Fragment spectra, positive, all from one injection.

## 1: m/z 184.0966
	72.0807[5] C4H10N+
	81.0697[5] C6H9+
	97.0647[4] C6H9O+
	100.0755[3] C5H10NO+
	121.0646[3] C8H9O+
	121.1009[5]
	125.0595[26] C7H9O2+
	133.1009[4]
	139.0751[35] C8H11O2+
	141.0543[25] C7H9O3+
	142.0494[4] C6H8NO3+
	142.0860[4] C7H12NO2+
	157.0856[5] C8H13O3+
	165.0907[3]
	166.0856[9] C9H12NO2+
	167.0700[22] C9H11O3+
	167.1064[3]
	184.0964[100] C9H14NO3+ (precursor)
-> Likely formula C9H13NO3 ([M+H]+, ion C9H14NO3+). Estimated probability 0.91. RT = 4.7 min.
Chance of each structure for C9H13NO3 [M+H]+: 3-Aipta, CC(=O)C1=C(O)C(C(C)C)NC1=O: 0.20; none of these: 0.80

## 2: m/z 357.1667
	177.0519[42] C8H10NaO3+
	178.0553[2]
	203.1039[38] C11H16NaO2+
	204.1072[2]
	218.0780[1]
	253.9979[1]
	255.0003[1]
	273.0114[1]
	329.0738[2]
	357.1664[100] C19H26NaO5+ (precursor)
-> Likely formula C19H26O5 ([M+Na]+, ion C19H26NaO5+). Estimated probability 0.92. RT = 4.8 min

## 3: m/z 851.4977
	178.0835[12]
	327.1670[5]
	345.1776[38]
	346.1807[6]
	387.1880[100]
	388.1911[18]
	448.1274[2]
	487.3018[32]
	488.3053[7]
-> No confident match or formula. RT = 4.8 min

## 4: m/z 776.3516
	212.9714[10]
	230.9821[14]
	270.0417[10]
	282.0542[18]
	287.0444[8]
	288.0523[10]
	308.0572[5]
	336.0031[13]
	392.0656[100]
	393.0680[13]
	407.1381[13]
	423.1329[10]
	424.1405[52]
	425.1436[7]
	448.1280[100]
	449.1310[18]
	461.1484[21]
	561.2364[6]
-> Not annotated. RT = 4.9 min

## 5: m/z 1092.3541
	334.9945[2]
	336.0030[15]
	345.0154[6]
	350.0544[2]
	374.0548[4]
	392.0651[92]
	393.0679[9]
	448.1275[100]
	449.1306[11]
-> Not annotated. RT = 4.8 min

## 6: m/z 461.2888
	67.0542[17] C5H7+
	85.0646[76] C5H9O+
	95.0490[17] C6H7O+
	113.0595[73] C6H9O2+
	123.0802[12] C8H11O+
	265.1582[40]
	283.1687[45] C19H23O2+
	295.2048[28] C21H27O+
	311.1996[12] C21H27O2+
	313.2156[19] C21H29O2+
	385.2365[19] C24H33O4+
	389.2465[13] C27H33O2+
	407.2570[48] C27H35O3+
	425.2675[82] C27H37O4+
	426.2707[14]
	443.2779[100] C27H39O5+
	444.2813[19]
	461.2889[74] C27H41O6+ (precursor)
-> Composition C27H41O6+; not identified further. Estimated probability 1.00. RT = 4.8 min

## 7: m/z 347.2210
	71.0491[82] C4H7O+
	81.0698[30] C6H9+
	83.0854[74] C6H11+
	95.0490[25] C6H7O+
	107.0854[26] C8H11+
	109.1010[71] C8H13+
	111.0803[27] C7H11O+
	119.0853[34] C9H11+
	121.1010[31]
	123.0438[33] C7H7O2+
	141.0544[31] C7H9O3+
	145.1010[28] C11H13+
	147.1166[38] C11H15+
	189.1635[49] C14H21+
	219.1376[31] C14H19O2+
	311.1985[30]
	329.2103[100] C21H29O3+
	347.2218[91] C21H31O4+ (precursor)
-> Composition C21H31O4+; not identified further. Estimated probability 1.00. RT = 4.9 min

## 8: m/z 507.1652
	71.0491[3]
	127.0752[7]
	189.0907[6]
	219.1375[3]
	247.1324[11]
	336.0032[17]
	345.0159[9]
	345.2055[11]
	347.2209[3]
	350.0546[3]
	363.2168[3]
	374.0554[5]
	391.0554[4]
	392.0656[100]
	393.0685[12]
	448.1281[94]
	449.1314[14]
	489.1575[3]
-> Not annotated. RT = 4.8 min

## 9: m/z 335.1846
	95.0490[52] C6H7O+
	121.1010[33]
	123.0438[80] C7H7O2+
	155.0699[40] C8H11O3+
	161.0957[35] C11H13O+
	163.1114[88] C11H15O+
	181.1219[58] C11H17O2+
	225.1270[23] C16H17O+
	238.9709[38]
	239.1424[31] C17H19O+
	257.1532[44] C17H21O2+
	267.1375[56] C18H19O2+
	285.1479[65] C18H21O3+
	293.9926[41]
	294.0605[28]
	303.1586[24] C18H23O4+
	317.1738[53] C19H25O4+
	335.1841[100] C19H27O5+ (precursor)
-> Composition C19H27O5+; not identified further. Estimated probability 1.00. RT = 4.8 min

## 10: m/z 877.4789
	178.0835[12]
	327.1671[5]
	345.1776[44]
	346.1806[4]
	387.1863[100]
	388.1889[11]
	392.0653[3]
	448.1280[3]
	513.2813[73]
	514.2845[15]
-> Unknown. RT = 4.8 min

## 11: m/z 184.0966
	72.0807[5] C4H10N+
	81.0698[5] C6H9+
	93.0697[2] C7H9+
	97.0647[4] C6H9O+
	100.0755[3] C5H10NO+
	121.0646[3] C8H9O+
	121.1010[5]
	124.0756[2] C7H10NO+
	125.0595[26] C7H9O2+
	139.0752[35] C8H11O2+
	141.0543[7] C7H9O3+
	142.0492[5] C6H8NO3+
	142.0861[4] C7H12NO2+
	157.0858[5] C8H13O3+
	166.0856[9] C9H12NO2+
	167.0700[21] C9H11O3+
	167.1063[4]
	184.0965[100] C9H14NO3+ (precursor)
-> Likely formula C9H13NO3 ([M+H]+, ion C9H14NO3+). Estimated probability 0.90. RT = 4.9 min.
Chance of each structure for C9H13NO3 [M+H]+: 3-Aipta, CC(=O)C1=C(O)C(C(C)C)NC1=O: 0.15; none of these: 0.85

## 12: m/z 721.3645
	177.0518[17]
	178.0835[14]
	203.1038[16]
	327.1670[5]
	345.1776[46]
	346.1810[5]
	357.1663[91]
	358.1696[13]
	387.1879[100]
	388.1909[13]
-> Not annotated. RT = 4.8 min

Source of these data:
Source: Alternaria
Mass spectrometer: Q Exactive
Sample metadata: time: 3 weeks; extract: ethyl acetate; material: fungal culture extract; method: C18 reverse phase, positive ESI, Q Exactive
Dataset: Chemical and Genetic Fungal Diversity
Tags: LCMS, ALTERNARIA
